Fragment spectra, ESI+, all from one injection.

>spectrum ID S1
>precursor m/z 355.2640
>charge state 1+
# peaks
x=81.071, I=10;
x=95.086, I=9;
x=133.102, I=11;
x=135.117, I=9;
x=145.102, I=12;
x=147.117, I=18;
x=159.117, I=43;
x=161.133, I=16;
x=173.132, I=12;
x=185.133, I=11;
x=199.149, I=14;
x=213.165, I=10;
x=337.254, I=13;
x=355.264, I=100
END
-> Assigned ions: 199.149 C15H19+, 161.133 C12H17+, 159.117 C12H15+, 147.117 C11H15+. Composition C24H35O2+; not identified further. Likely class: Steroids and steroid derivatives. (p = 1.00). It comes off at 9.2 min.

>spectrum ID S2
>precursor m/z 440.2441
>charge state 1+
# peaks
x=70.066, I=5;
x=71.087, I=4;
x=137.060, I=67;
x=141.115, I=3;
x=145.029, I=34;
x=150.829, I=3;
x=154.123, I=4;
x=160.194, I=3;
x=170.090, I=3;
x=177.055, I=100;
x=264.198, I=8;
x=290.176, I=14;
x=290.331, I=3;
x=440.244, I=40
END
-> Composition C26H34NO5+; not identified further. (p = 0.99). It comes off at 10.6 min.

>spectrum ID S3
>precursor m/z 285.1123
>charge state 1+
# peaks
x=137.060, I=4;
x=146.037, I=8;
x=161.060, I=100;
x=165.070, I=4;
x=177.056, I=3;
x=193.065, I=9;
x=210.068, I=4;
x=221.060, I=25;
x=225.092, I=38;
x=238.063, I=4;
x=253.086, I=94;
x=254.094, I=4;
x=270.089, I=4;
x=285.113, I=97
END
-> Composition C17H17O4+; not identified further. (p = 1.00). It comes off at 10.4 min.

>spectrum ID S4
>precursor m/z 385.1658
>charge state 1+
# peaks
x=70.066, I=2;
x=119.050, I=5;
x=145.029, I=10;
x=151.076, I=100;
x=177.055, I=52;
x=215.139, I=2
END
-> Composition C22H25O6+; not identified further. (p = 0.99). It comes off at 10.4 min.

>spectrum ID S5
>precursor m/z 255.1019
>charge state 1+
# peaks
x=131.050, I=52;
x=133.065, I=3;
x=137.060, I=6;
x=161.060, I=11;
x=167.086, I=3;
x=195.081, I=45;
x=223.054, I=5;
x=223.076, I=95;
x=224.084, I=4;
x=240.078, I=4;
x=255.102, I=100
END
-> Fragments: 223.076 C15H11O2+, 195.081 C14H11O+, 131.050 C9H7O+. Composition C16H15O3+; not identified further. (p = 1.00). It comes off at 10.3 min.

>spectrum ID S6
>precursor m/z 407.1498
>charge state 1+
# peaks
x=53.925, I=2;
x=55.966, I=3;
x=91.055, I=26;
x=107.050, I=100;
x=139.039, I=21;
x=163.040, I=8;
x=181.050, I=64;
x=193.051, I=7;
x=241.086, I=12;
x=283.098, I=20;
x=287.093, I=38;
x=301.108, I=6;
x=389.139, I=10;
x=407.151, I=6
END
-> Composition C24H23O6+; not identified further. (p = 1.00). It comes off at 10.5 min.

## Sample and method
MS platform: Q Exactive
This injection: run type: medium control; method: C18 reverse phase, positive ESI, Q Exactive; time: 6 h; treatment: chemical mixture added; extract: methanol-water 1:1
Data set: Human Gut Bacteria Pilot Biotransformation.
Keywords: biotransformation, hamburger
MassIVE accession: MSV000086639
